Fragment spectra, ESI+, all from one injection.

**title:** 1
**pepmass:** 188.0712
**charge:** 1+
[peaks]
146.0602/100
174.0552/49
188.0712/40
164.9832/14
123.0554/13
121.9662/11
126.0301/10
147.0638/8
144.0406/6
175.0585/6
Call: Ion formula C11H10NO2+; adduct and structure open. Possibly formed in the source. RT 212 s.

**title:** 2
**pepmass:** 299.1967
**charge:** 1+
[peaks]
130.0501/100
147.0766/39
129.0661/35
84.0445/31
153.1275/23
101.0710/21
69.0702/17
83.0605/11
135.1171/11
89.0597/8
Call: Fragment formulas: 147.0766 C5H11N2O3+, 130.0501 C5H8NO3+. Ion formula C15H27N2O4+; adduct and structure open. RT 223 s.

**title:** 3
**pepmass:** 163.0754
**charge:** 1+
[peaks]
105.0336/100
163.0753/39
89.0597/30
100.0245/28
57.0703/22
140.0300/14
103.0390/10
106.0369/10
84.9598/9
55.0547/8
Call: Fragment formulas: 105.0336 C7H5O+, 55.0547 C4H7+. Ion formula C10H11O2+; adduct and structure open. Possibly formed in the source. RT 235 s.

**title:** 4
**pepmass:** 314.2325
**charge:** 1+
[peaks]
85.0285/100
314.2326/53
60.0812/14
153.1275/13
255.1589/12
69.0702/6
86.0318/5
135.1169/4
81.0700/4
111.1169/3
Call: Fragments: 255.1589 C14H23O4+, 153.1275 C10H17O+, 135.1169 C10H15+, 85.0285 C4H5O2+, 69.0702 C5H9+, 60.0812 C3H10N+. Fragments are those of a acylcarnitine. Mass fits CAR 10:1, C17H31NO4, as [M+H]+. The chain is known only by its carbons and double bonds. RT 219 s.

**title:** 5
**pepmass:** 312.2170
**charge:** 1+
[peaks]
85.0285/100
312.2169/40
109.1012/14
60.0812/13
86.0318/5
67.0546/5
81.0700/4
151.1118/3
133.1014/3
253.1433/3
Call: Fragments: 109.1012 C8H13+, 85.0285 C4H5O2+, 60.0812 C3H10N+. Level 3: CAR 10:2 | C17H29NO4 | [M+H]+. RT 211 s.

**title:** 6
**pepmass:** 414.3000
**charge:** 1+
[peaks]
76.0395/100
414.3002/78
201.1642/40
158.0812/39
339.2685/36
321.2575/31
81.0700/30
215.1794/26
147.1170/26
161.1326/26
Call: Peaks explained: 339.2685 C24H35O+, 321.2575 C24H33+, 201.1642 C15H21+, 158.0812 C7H12NO3+, 81.0700 C6H9+, 76.0395 C2H6NO2+. Ion formula C26H40NO3+; adduct and structure open. Class: Steroids and steroid derivatives. RT 236 s.

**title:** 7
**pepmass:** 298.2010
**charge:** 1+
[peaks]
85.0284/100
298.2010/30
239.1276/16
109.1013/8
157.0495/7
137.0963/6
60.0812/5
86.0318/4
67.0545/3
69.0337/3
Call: Peaks explained: 239.1276 C13H19O4+, 157.0495 C7H9O4+, 137.0963 C9H13O+, 109.1013 C8H13+, 85.0284 C4H5O2+, 60.0812 C3H10N+. acylcarnitine; CAR 9:2; C16H27NO4; [M+H]+. RT 195 s.

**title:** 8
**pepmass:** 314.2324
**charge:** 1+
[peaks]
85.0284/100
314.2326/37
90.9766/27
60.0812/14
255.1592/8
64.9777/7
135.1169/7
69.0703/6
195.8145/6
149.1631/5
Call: Assigned ions: 85.0284 C4H5O2+, 60.0812 C3H10N+. CAR 10:1, C17H31NO4, [M+H]+; acylcarnitine by its class-specific fragments. RT 239 s.

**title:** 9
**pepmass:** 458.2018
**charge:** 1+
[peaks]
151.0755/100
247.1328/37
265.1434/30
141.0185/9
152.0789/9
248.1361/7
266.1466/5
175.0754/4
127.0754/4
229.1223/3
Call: Main product ions: 247.1328 C15H19O3+, 151.0755 C9H11O2+. C21H32NO10+; most likely C21H28O10 as [M+NH4]+. No structure assigned. RT 193 s.
Chance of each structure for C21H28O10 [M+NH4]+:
gamma-CEHC glucuronide, Cc1c(OC2OC(C(=O)O)C(O)C(O)C2O)cc2c(c1C)OC(C)(CCC(=O)O)CC2, p=0.45
other, p=0.55

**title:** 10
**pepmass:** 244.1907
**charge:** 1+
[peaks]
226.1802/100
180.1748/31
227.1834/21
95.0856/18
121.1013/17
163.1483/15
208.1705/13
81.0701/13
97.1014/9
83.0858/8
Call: Fragment formulas: 226.1802 C13H24NO2+, 208.1705 C13H22NO+, 180.1748 C12H22N+, 163.1483 C12H19+, 121.1013 C9H13+, 95.0856 C7H11+. C13H26NO3+; most likely C13H25NO3 as [M+H]+. No structure assigned. RT 231 s.
Chance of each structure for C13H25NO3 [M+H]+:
13-amino-13-oxotridecanoic acid, NC(=O)CCCCCCCCCCCC(=O)O (in silico), p=0.16
N-Undecanoylglycine, CCCCCCCCCCC(=O)NCC(=O)O, p=0.12
other, p=0.72

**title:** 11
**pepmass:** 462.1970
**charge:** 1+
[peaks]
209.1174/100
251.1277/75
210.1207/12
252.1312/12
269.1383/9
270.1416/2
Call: Peaks explained: 269.1383 C14H21O5+, 251.1277 C14H19O4+, 209.1174 C12H17O3+. C20H32NO11+; most likely C20H28O11 as [M+NH4]+. No structure assigned. RT 238 s.

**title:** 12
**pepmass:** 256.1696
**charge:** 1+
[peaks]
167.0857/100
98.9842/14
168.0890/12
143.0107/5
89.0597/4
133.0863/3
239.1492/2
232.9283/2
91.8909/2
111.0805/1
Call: Ion formula C17H22NO+; adduct and structure open. RT 206 s.

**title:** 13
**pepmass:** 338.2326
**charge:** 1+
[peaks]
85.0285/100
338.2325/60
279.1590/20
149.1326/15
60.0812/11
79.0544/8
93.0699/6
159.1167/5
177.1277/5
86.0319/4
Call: Peaks explained: 279.1590 C16H23O4+, 85.0285 C4H5O2+. Lipid: CAR 12:3 (C19H31NO4, [M+H]+). RT 225 s.

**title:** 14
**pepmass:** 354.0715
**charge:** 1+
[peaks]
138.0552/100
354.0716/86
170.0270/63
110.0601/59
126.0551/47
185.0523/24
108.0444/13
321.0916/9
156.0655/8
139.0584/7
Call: Fragments: 170.0270 C7H8NO2S+, 138.0552 C7H8NO2+, 126.0551 C6H8NO2+, 110.0601 C6H8NO+. [M+H]+, C15H13F2N3O3S, COc1c(CSc2nc3ccc(OC(F)F)cc3[nH]2)[nH]ccc1=O, 4'-O-Demethyl pantoprazole sulfide [level 2]. RT 196 s.

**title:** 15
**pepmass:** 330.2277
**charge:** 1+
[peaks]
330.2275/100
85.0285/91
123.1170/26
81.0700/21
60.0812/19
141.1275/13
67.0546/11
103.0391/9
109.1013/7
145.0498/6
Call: [M+H]+ of CAR 10:1;O, C17H31NO5 (rule-based lipid annotation). Only the carbons, unsaturation and extra oxygens of the chain are known. RT 201 s.

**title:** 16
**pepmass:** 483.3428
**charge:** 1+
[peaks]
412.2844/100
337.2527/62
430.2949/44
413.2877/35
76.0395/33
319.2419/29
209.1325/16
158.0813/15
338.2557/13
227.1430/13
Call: Fragment formulas: 430.2949 C26H40NO4+, 412.2844 C26H38NO3+, 337.2527 C24H33O+. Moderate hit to glycocholic acid, CC(CCC(O)=NCC(=O)O)C1CCC2C3C(O)CC4CC(O)CCC4(C)C3CC(O)C12C; C26H43NO6 as [M+NH4]+. The formula is firmer than the structure. RT 236 s.

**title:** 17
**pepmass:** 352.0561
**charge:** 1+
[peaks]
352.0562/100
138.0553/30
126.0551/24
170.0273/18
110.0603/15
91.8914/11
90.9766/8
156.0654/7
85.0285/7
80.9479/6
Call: Assigned ions: 170.0273 C7H8NO2S+, 126.0551 C6H8NO2+, 110.0603 C6H8NO+, 85.0285 C4H5O2+. Formula only (level 4): ion C15H12F2N3O3S+; adduct uncertain. RT 213 s.

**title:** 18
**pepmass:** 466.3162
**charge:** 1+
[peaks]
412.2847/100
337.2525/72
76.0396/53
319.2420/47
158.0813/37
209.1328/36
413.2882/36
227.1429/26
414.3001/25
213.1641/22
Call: Fragment formulas: 412.2847 C26H38NO3+, 337.2525 C24H33O+, 76.0396 C2H6NO2+. Tentative: glycocholic acid (C26H43NO6, [M+H]+), CC(CCC(O)=NCC(=O)O)C1CCC2C3C(O)CC4CC(O)CCC4(C)C3CC(O)C12C, or a close isomer. RT 235 s.

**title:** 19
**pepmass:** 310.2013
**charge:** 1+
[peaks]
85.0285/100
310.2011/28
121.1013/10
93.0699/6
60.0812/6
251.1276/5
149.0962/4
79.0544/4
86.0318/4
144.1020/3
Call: CAR 10:3, C17H27NO4, [M+H]+; acylcarnitine by its class-specific fragments. The chain is known only by its carbons and double bonds. RT 207 s.

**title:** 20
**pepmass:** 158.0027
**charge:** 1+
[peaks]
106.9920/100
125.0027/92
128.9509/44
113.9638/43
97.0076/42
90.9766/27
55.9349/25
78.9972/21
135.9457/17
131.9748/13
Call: No annotation. RT 198 s.

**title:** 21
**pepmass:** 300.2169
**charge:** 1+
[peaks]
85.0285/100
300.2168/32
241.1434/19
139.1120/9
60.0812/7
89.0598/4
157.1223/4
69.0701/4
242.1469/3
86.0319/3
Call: Fragments: 241.1434 C13H21O4+, 139.1120 C9H15O+, 85.0285 C4H5O2+, 60.0812 C3H10N+. [M+H]+ of CAR 9:1, C16H29NO4 (rule-based lipid annotation). Double-bond position and branching are not determined. RT 213 s.

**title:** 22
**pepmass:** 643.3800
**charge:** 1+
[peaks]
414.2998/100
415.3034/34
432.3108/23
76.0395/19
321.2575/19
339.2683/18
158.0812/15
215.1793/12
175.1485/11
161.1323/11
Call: Fragments: 432.3108 C26H42NO4+, 414.2998 C26H40NO3+, 339.2683 C24H35O+, 321.2575 C24H33+, 158.0812 C7H12NO3+, 76.0395 C2H6NO2+. C32H55N2O11+; most likely C32H51NO11 as [M+NH4]+. No structure assigned. RT 236 s.
Chance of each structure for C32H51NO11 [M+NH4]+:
Glycochenodeoxycholic acid 3-glucuronide, CC(CCC(=O)NCC(=O)O)C1CCC2C3C(O)CC4CC(OC5OC(C(=O)O)C(O)C(O)C5O)CCC4(C)C3CCC12C, p=0.30
other, p=0.70

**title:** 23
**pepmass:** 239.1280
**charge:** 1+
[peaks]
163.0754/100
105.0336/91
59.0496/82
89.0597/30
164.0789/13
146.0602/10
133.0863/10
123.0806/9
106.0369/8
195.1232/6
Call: Fragment formulas: 163.0754 C10H11O2+, 133.0863 C6H13O3+, 123.0806 C8H11O+, 105.0336 C7H5O+, 89.0597 C4H9O2+, 59.0496 C3H7O+. C13H19O4+; most likely C13H18O4 as [M+H]+. No structure assigned. RT 234 s.
Chance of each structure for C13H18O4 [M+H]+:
2-[2-(2-methoxyethoxy)ethoxy]-1-phenylethanone, COCCOCCOCC(=O)c1ccccc1, p=0.14
1-(2-hydroxypropoxy)propan-2-yl benzoate, CC(O)COCC(C)OC(=O)c1ccccc1, p=0.09
other, p=0.77

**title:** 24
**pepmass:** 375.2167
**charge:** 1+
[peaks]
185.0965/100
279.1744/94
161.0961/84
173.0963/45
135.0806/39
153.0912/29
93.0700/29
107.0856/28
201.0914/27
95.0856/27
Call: Fragments: 279.1744 C20H23O+, 185.0965 C13H13O+, 173.0963 C12H13O+, 161.0961 C11H13O+. C22H31O5+; most likely C22H30O5 as [M+H]+. No structure assigned. RT 208 s.
Chance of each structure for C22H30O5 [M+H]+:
CC1CC2C(C(=O)CC3(C)C2CCC3(O)C(O)CO)C2(C)C=CC(=O)C=C12, p=0.25
CC1=CC(=O)C=C2CCC3C(C(O)CC4(C)C3CCC4(O)C(=O)CO)C12C, p=0.06
other, p=0.69

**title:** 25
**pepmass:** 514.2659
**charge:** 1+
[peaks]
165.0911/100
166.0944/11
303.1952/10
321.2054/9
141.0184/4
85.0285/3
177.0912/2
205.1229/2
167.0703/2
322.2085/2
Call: Peaks explained: 321.2054 C19H29O4+, 303.1952 C19H27O3+, 165.0911 C10H13O2+, 141.0184 C6H5O4+. C25H40NO10+; most likely C25H36O10 as [M+NH4]+. No structure assigned. Class: Organooxygen compounds. RT 232 s.
Chance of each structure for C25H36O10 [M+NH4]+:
alpha-CMBHC glucuronide, Cc1c(C)c2c(c(C)c1OC1OC(C(=O)O)C(O)C(O)C1O)CCC(C)(CCCC(C)C(=O)O)O2, p=0.16
other, p=0.84

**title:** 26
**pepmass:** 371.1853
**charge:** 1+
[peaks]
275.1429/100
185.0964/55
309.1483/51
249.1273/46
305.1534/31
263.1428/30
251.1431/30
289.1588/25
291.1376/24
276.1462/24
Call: Peaks explained: 275.1429 C20H19O+, 185.0964 C13H13O+. C22H27O5+; most likely C22H26O5 as [M+H]+. No structure assigned. RT 223 s.
Chance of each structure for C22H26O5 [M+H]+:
C=C1CC2C(C(=O)CC3(C)C2CCC3(O)C(=O)CO)C2(C)C=CC(=O)C=C12, p=0.35
other, p=0.65

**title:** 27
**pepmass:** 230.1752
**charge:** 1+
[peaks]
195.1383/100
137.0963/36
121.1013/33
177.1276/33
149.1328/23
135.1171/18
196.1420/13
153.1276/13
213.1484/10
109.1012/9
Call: Fragments: 195.1383 C12H19O2+, 137.0963 C9H13O+, 121.1013 C9H13+. C12H24NO3+; most likely C12H20O3 as [M+NH4]+. No structure assigned. RT 217 s.

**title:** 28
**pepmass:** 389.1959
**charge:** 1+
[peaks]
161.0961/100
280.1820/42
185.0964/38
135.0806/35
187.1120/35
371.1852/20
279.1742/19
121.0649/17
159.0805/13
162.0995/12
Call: Main product ions: 371.1852 C22H27O5+, 279.1742 C20H23O+, 187.1120 C13H15O+, 185.0964 C13H13O+, 161.0961 C11H13O+, 135.0806 C9H11O+. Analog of Methylprednisolone (CC1=C2CC(=O)C=CC2(C)C2C(O)CC3(C)C(CCC3(O)C(=O)CO)C2C1); mass difference +13.9793, +O -H2. 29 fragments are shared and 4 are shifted. That gives C22H28O6 ([M+H]+). Suggests CH2 oxidized to a carbonyl. The scaffold is a hypothesis. RT 217 s.

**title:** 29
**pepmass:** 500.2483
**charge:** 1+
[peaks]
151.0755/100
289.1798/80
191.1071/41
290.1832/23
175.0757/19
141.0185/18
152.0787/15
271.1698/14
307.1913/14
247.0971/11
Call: Main product ions: 289.1798 C18H25O3+, 191.1071 C12H15O2+, 151.0755 C9H11O2+. C24H38NO10+; most likely C24H34O10 as [M+NH4]+. No structure assigned. RT 227 s.

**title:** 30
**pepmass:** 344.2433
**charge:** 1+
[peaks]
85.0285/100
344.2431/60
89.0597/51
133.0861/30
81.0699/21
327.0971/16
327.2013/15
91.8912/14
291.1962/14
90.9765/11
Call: Peaks explained: 291.1962 C18H27O3+, 85.0285 C4H5O2+, 81.0699 C6H9+. [M+H]+ of CAR 11:1;O, C18H33NO5 (rule-based lipid annotation). RT 191 s.

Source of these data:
Source: Homo sapiens
Mass spectrometer: Q Exactive
Preparation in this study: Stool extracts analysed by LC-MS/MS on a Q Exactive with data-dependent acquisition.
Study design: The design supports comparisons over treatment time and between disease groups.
Sample: clinical group: Crohn's disease; material: feces; time: week 2
Dataset: Untargeted Metabolomics Samples UCSD
Repository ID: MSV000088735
